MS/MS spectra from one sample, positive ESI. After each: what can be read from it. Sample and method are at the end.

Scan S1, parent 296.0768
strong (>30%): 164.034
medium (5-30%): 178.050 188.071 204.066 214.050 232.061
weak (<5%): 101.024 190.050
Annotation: Ion formula probably C13H14NO7+. Estimated probability 0.61. Observed at 127 s.

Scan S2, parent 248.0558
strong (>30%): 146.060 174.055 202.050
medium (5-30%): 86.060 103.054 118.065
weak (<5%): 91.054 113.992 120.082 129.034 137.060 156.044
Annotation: The ion is C12H10NO5+. Estimated probability 1.00. Observed at 131 s.

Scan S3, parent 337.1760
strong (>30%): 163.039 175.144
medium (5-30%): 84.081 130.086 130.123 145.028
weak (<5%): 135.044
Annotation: C17H25N2O5+; most likely C17H24N2O5 as [M+H]+. No structure assigned. Estimated probability 0.95. Observed at 132 s.
Structure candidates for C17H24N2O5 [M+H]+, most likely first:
CN(C)CCCCC(NC(=O)C=Cc1ccc(O)c(O)c1)C(=O)O (in silico) (0.10)
CN(C)C(CCCCNC(=O)C=Cc1ccc(O)c(O)c1)C(=O)O (in silico) (0.04)
none of these (0.86)

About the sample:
Species: Piper
Instrument: Orbitrap ID-X
Study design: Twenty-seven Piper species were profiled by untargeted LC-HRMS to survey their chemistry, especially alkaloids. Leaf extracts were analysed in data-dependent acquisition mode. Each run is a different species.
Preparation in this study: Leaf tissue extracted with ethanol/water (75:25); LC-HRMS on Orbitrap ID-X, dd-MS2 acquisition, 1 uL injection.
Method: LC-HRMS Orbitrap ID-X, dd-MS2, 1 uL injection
Extract: ethanol/water 75:25
Material: leaf
Project: Piper Plants LC-HRMS Screening
